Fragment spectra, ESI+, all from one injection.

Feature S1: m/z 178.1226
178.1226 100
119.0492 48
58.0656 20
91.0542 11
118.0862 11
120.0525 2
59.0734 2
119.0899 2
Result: The ion is C11H16NO+. Confidence 1.00. Elutes at 121 s.
Fragment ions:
  178.1226 = C11H16NO+ precursor
  119.0492 = C8H7O+ (loss of C3H9N)
  91.0542 = C7H7+ (loss of C4H9NO)
  58.0656 = C3H8N+
Possible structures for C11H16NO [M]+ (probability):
  (3-formylphenyl)methyl-trimethylazanium, C[N+](C)(C)Cc1cccc(C=O)c1, p=0.34
  (2-formylphenyl)methyl-trimethylazanium, C[N+](C)(C)Cc1ccccc1C=O, p=0.27
  trimethyl(phenacyl)azanium, C[N+](C)(C)CC(=O)c1ccccc1, p=0.16
  (4-formylphenyl)methyl-trimethylazanium, C[N+](C)(C)Cc1ccc(C=O)cc1, p=0.04
  something else, p=0.19

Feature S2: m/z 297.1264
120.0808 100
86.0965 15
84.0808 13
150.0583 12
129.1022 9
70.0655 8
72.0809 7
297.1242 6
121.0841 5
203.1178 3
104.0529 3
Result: [M+H]+ of C14H20N2O3S. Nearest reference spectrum H-Phe-Met-OH, CSCCC(NC(=O)C(N)Cc1ccccc1)C(=O)O; the fit is partial, so an isomer is as likely. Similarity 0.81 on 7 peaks. Elutes at 128 s.
Fragment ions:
  297.1242 = C14H21N2O3S+ precursor
  203.1178 = C12H15N2O+ (loss of C2H6O2S)
  150.0583 = C5H12NO2S+
  120.0808 = C8H10N+
  104.0529 = C4H10NS+
  86.0965 = C5H12N+
  84.0808 = C5H10N+
  72.0809 = C4H10N+
  70.0655 = C4H8N+

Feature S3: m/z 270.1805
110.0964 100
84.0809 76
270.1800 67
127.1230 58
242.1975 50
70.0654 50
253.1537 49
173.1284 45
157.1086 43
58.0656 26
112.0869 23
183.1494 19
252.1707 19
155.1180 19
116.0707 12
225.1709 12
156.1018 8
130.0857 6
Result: Likely formula C13H23N3O3 ([M+H]+, ion C13H24N3O3+). Confidence 0.96. Elutes at 111 s.
Fragment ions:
  270.1800 = C13H24N3O3+ precursor
  253.1537 = C13H21N2O3+ (loss of NH3)
  252.1707 = C13H22N3O2+ (loss of H2O)
  183.1494 = C10H19N2O+ (loss of C3H5NO2)
  173.1284 = C8H17N2O2+ (loss of C5H7NO)
  156.1018 = C8H14NO2+
  155.1180 = C8H15N2O+
  130.0857 = C6H12NO2+
  127.1230 = C7H15N2+
  116.0707 = C5H10NO2+
  112.0869 = C5H10N3+
  110.0964 = C7H12N+
  84.0809 = C5H10N+
  70.0654 = C4H8N+
  58.0656 = C3H8N+

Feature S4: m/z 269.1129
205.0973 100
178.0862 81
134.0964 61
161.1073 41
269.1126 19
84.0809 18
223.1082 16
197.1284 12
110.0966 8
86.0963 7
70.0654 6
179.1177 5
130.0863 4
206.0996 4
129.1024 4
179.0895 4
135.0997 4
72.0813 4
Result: Likely formula C12H16N2O5 ([M+H]+, ion C12H17N2O5+). Confidence 0.98. Elutes at 114 s.
Fragment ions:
  269.1126 = C12H17N2O5+ precursor
  223.1082 = C11H15N2O3+ (loss of CH2O2)
  205.0973 = C11H13N2O2+ (loss of CH2O2 + H2O)
  197.1284 = C10H17N2O2+ (loss of C2O3)
  179.1177 = C10H15N2O+ (loss of C2H2O4)
  178.0862 = C10H12NO2+ (loss of C2H5NO3)
  161.1073 = C10H13N2+
  134.0964 = C9H12N+
  130.0863 = C6H12NO2+
  110.0966 = C7H12N+
  86.0963 = C5H12N+
  84.0809 = C5H10N+
  70.0654 = C4H8N+
Possible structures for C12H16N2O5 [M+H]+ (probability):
  NC(CCCCn1c(C=O)ccc1C(=O)O)C(=O)O (in silico), p=0.18
  something else, p=0.82

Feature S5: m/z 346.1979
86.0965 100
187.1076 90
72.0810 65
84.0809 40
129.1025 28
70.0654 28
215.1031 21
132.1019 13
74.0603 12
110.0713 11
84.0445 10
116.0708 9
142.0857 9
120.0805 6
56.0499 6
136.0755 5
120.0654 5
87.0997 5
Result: Likely formula C15H27N3O6 ([M+H]+, ion C15H28N3O6+). Confidence 0.93. Elutes at 125 s.
Fragment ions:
  215.1031 = C9H15N2O4+
  187.1076 = C8H15N2O3+
  142.0857 = C7H12NO2+
  136.0755 = C8H10NO+
  132.1019 = C6H14NO2+
  129.1025 = C6H13N2O+
  120.0805 = C8H10N+
  120.0654 = C4H10NO3+
  116.0708 = C5H10NO2+
  110.0713 = C5H8N3+
  86.0965 = C5H12N+
  84.0809 = C5H10N+
  84.0445 = C4H6NO+
  74.0603 = C3H8NO+
  72.0810 = C4H10N+
  70.0654 = C4H8N+
  56.0499 = C3H6N+
Possible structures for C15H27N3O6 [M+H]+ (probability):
  Val-Asp-Ile, CCC(C)C(NC(=O)C(CC(=O)O)NC(=O)C(N)C(C)C)C(=O)O, p=0.09
  Val-Asp-Leu, CC(C)CC(NC(=O)C(CC(=O)O)NC(=O)C(N)C(C)C)C(=O)O, p=0.07
  something else, p=0.84

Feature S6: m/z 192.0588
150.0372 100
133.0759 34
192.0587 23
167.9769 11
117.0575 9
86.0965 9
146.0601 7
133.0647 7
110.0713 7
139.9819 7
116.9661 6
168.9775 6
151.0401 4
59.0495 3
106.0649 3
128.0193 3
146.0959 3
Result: Likely formula C9H9N3S ([M+H]+, ion C9H10N3S+). Confidence 0.97. Elutes at 133 s.
Fragment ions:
  192.0587 = C9H10N3S+ precursor
  150.0372 = C8H8NS+ (loss of CH2N2)
  133.0759 = C8H9N2+ (loss of CHNS)
  110.0713 = C5H8N3+ (loss of C4H2S)
Possible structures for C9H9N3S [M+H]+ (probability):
  Amiphenazole, Nc1nc(N)c(-c2ccccc2)s1, p=0.46
  5-pyridin-3-yl-2-thia-4-azabicyclo[3.1.0]hex-3-en-3-amine, NC1=NC2(c3cccnc3)CC2S1, p=0.03
  something else, p=0.51

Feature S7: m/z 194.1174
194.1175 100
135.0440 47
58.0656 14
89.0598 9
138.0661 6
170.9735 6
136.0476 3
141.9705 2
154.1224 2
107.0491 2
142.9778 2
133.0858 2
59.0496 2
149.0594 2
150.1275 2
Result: The ion is C11H16NO2+. Confidence 0.99. Elutes at 112 s.
Fragment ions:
  194.1175 = C11H16NO2+ precursor
  135.0440 = C8H7O2+ (loss of C3H9N)
  107.0491 = C7H7O+ (loss of C4H9NO)
  58.0656 = C3H8N+
Possible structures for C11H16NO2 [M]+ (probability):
  (4-carboxyphenyl)methyl-trimethylazanium, C[N+](C)(C)Cc1ccc(C(=O)O)cc1, p=0.15
  C[N+](C)(C)CC(=O)c1ccc(O)cc1 (in silico), p=0.07
  something else, p=0.78

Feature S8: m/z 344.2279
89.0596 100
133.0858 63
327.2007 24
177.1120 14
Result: [M+NH4]+ of C14H30O8: heptaethylene glycol, OCCOCCOCCOCCOCCOCCOCCO. Likely class: Organooxygen compounds. Confidence 0.96. Elutes at 133 s.
Fragment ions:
  327.2007 = C14H31O8+ (loss of NH3)
  177.1120 = C8H17O4+
  133.0858 = C6H13O3+
  89.0596 = C4H9O2+
Possible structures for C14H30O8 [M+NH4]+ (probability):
  heptaethylene glycol, OCCOCCOCCOCCOCCOCCOCCO, p=0.96
  something else, p=0.04

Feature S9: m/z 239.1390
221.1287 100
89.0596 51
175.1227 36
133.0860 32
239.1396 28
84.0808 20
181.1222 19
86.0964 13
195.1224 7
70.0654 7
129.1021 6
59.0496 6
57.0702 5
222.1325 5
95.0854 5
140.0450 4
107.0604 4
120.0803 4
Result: Likely formula C12H18N2O3 ([M+H]+, ion C12H19N2O3+). Confidence 0.89. Elutes at 128 s.
Fragment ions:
  239.1396 = C12H19N2O3+ precursor
  221.1287 = C12H17N2O2+ (loss of H2O)
  181.1222 = C11H17O2+ (loss of CH2N2O)
  175.1227 = C11H15N2+ (loss of CH2O2 + H2O)
  129.1021 = C6H13N2O+
  95.0854 = C7H11+
  86.0964 = C5H12N+
  84.0808 = C5H10N+
  70.0654 = C4H8N+
  59.0496 = C3H7O+
  57.0702 = C4H9+

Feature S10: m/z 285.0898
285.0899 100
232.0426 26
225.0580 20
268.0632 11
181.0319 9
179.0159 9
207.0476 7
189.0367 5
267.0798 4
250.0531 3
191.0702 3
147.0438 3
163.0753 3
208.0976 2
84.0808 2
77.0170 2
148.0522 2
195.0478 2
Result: Likely formula C12H16N2O4S ([M+H]+, ion C12H17N2O4S+). Confidence 0.86. Elutes at 117 s.
Fragment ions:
  285.0899 = C12H17N2O4S+ precursor
  268.0632 = C12H14NO4S+ (loss of NH3)
  267.0798 = C12H15N2O3S+ (loss of H2O)
  250.0531 = C12H12NO3S+ (loss of H2O + NH3)
  232.0426 = C12H10NO2S+ (loss of 2 H2O + NH3)
  225.0580 = C11H13O3S+ (loss of CH4N2O)
  208.0976 = C11H14NO3+ (loss of CH3NOS)
  207.0476 = C11H11O2S+ (loss of CH6N2O2)
  195.0478 = C10H11O2S+ (loss of C2H6N2O2)
  191.0702 = C11H11O3+ (loss of CH6N2OS)
  189.0367 = C11H9OS+ (loss of CH8N2O3)
  181.0319 = C9H9O2S+
  179.0159 = C9H7O2S+
  163.0753 = C10H11O2+
  147.0438 = C9H7O2+
  84.0808 = C5H10N+

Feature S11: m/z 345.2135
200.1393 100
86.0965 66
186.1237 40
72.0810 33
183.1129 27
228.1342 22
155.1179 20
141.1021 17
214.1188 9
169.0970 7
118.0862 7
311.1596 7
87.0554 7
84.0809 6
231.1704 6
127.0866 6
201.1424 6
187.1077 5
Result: Likely formula C15H28N4O5 ([M+H]+, ion C15H29N4O5+). Confidence 0.98. Elutes at 120 s.
Fragment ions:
  231.1704 = C11H23N2O3+
  228.1342 = C10H18N3O3+
  214.1188 = C9H16N3O3+
  200.1393 = C9H18N3O2+
  187.1077 = C8H15N2O3+
  186.1237 = C8H16N3O2+
  183.1129 = C9H15N2O2+
  169.0970 = C8H13N2O2+
  155.1179 = C8H15N2O+
  141.1021 = C7H13N2O+
  127.0866 = C6H11N2O+
  118.0862 = C5H12NO2+
  87.0554 = C3H7N2O+
  86.0965 = C5H12N+
  84.0809 = C5H10N+
  72.0810 = C4H10N+

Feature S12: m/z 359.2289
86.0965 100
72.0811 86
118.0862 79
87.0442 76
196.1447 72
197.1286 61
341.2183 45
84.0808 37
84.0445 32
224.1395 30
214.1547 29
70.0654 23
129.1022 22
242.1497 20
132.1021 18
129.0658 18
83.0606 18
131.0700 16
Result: Likely formula C16H30N4O5 ([M+H]+, ion C16H31N4O5+). Confidence 0.96. Elutes at 118 s.
Fragment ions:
  341.2183 = C16H29N4O4+ (loss of H2O)
  242.1497 = C11H20N3O3+
  224.1395 = C11H18N3O2+
  214.1547 = C10H20N3O2+
  197.1286 = C10H17N2O2+
  196.1447 = C10H18N3O+
  132.1021 = C6H14NO2+
  131.0700 = C6H11O3+
  129.1022 = C6H13N2O+
  129.0658 = C5H9N2O2+
  118.0862 = C5H12NO2+
  87.0442 = C4H7O2+
  86.0965 = C5H12N+
  84.0808 = C5H10N+
  84.0445 = C4H6NO+
  83.0606 = C4H7N2+
  72.0811 = C4H10N+
  70.0654 = C4H8N+

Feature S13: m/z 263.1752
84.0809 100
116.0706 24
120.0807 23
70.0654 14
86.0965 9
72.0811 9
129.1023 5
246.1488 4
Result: The ion is C15H23N2O2+. Confidence 0.94. Elutes at 117 s.
Fragment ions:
  246.1488 = C15H20NO2+ (loss of NH3)
  129.1023 = C6H13N2O+
  120.0807 = C8H10N+
  116.0706 = C5H10NO2+
  86.0965 = C5H12N+
  84.0809 = C5H10N+
  72.0811 = C4H10N+
  70.0654 = C4H8N+

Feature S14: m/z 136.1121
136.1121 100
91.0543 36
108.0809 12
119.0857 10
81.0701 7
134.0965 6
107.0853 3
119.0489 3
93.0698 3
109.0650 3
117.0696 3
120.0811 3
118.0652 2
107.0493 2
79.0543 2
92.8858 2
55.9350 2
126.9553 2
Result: The ion is C9H14N+. Confidence 1.00. Elutes at 116 s.
Fragment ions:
  136.1121 = C9H14N+ precursor
  120.0811 = C8H10N+ (loss of CH4)
  119.0857 = C9H11+ (loss of NH3)
  108.0809 = C7H10N+ (loss of C2H4)
  107.0853 = C8H11+ (loss of CH3N)
  93.0698 = C7H9+ (loss of C2H5N)
  91.0543 = C7H7+ (loss of C2H7N)
  81.0701 = C6H9+ (loss of C3H5N)
  79.0543 = C6H7+ (loss of C3H7N)

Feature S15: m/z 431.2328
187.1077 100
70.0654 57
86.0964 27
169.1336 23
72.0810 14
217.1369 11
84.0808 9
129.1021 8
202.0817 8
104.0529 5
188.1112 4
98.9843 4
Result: Likely formula C19H34N4O5S ([M+H]+, ion C19H35N4O5S+). Likely class: Polypeptides. Confidence 0.98. Elutes at 113 s.
Fragment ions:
  217.1369 = C10H21N2OS+
  202.0817 = C7H12N3O4+
  187.1077 = C8H15N2O3+
  169.1336 = C9H17N2O+
  129.1021 = C6H13N2O+
  104.0529 = C4H10NS+
  86.0964 = C5H12N+
  84.0808 = C5H10N+
  72.0810 = C4H10N+
  70.0654 = C4H8N+

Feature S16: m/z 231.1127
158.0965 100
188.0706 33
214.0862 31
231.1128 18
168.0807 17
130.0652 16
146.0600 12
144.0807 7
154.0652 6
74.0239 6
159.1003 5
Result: Tetrahydroharman-3-carboxylic acid, C13H14N2O2, [M+H]+, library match (level 2). SMILES CC1NC(C(=O)O)Cc2c1[nH]c1ccccc21. Elutes at 110 s.
Fragment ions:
  231.1128 = C13H15N2O2+ precursor
  214.0862 = C13H12NO2+ (loss of NH3)
  188.0706 = C11H10NO2+ (loss of C2H5N)
  168.0807 = C12H10N+ (loss of CH5NO2)
  158.0965 = C11H12N+ (loss of C2H3NO2)
  154.0652 = C11H8N+ (loss of C2H7NO2)
  146.0600 = C9H8NO+ (loss of C4H7NO)
  144.0807 = C10H10N+ (loss of C3H5NO2)
  130.0652 = C9H8N+ indolylmethyl (quinolinium)
  74.0239 = C2H4NO2+

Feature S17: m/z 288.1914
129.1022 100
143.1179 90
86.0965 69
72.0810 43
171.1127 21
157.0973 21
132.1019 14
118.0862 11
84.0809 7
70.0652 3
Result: Likely formula C13H25N3O4 ([M+H]+, ion C13H26N3O4+). Confidence 0.95. Elutes at 121 s.
Fragment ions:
  171.1127 = C8H15N2O2+
  157.0973 = C7H13N2O2+
  143.1179 = C7H15N2O+
  132.1019 = C6H14NO2+
  129.1022 = C6H13N2O+
  118.0862 = C5H12NO2+
  86.0965 = C5H12N+
  84.0809 = C5H10N+
  72.0810 = C4H10N+
Possible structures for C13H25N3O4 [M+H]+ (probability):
  Gly-Val-Leu, CC(C)CC(NC(=O)C(NC(=O)CN)C(C)C)C(=O)O, p=0.32
  Gly-Val-Ile, CCC(C)C(NC(=O)C(NC(=O)CN)C(C)C)C(=O)O, p=0.07
  something else, p=0.61

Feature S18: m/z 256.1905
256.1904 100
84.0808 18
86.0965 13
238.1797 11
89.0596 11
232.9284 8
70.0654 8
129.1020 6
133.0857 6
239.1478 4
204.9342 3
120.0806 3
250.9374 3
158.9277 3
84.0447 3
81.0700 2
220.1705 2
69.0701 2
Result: Likely formula C14H25NO3 ([M+H]+, ion C14H26NO3+). Confidence 0.80. Elutes at 127 s.
Fragment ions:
  256.1904 = C14H26NO3+ precursor
  238.1797 = C14H24NO2+ (loss of H2O)
  220.1705 = C14H22NO+ (loss of 2 H2O)
  120.0806 = C8H10N+
  86.0965 = C5H12N+
  84.0808 = C5H10N+
  84.0447 = C4H6NO+
  81.0700 = C6H9+
  70.0654 = C4H8N+
  69.0701 = C5H9+

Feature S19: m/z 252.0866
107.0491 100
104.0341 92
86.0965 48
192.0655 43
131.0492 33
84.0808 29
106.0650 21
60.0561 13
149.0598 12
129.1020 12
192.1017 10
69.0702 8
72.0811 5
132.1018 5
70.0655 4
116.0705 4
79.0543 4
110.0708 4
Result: Likely formula C12H13NO5 ([M+H]+, ion C12H14NO5+). Confidence 0.95. Elutes at 133 s.
Fragment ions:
  192.0655 = C10H10NO3+ (loss of C2H4O2)
  149.0598 = C9H9O2+
  131.0492 = C9H7O+
  116.0705 = C5H10NO2+
  107.0491 = C7H7O+
  106.0650 = C7H8N+
  104.0341 = C3H6NO3+
  84.0808 = C5H10N+
  79.0543 = C6H7+
  72.0811 = C4H10N+
  70.0655 = C4H8N+
  69.0702 = C5H9+
Possible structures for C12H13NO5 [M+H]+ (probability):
  O=C(O)CC(=O)NC(CC(=O)O)c1ccccc1 (in silico), p=0.17
  something else, p=0.83

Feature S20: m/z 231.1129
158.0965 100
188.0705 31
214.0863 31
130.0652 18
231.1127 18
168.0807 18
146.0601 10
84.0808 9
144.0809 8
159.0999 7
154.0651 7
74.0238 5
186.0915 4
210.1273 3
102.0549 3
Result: Neutral formula C13H14N2O2 ([M+H]+); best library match Tetrahydroharman-3-carboxylic acid, SMILES CC1NC(C(=O)O)Cc2c1[nH]c1ccccc21. Isomers are not excluded. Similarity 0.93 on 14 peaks. Elutes at 132 s.
Fragment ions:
  231.1127 = C13H15N2O2+ precursor
  214.0863 = C13H12NO2+ (loss of NH3)
  188.0705 = C11H10NO2+ (loss of C2H5N)
  168.0807 = C12H10N+ (loss of CH5NO2)
  158.0965 = C11H12N+ (loss of C2H3NO2)
  154.0651 = C11H8N+ (loss of C2H7NO2)
  146.0601 = C9H8NO+ (loss of C4H7NO)
  144.0809 = C10H10N+ (loss of C3H5NO2)
  130.0652 = C9H8N+ indolylmethyl (quinolinium)
  102.0549 = C4H8NO2+
  74.0238 = C2H4NO2+

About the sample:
Organism: Homo sapiens
Acquired on: Q Exactive
Material: stool
Method: C18 RP UHPLC positive, Q Exactive
Treatment: stored in buffer
Data set: Neurogerm Core buffer-stored samples.
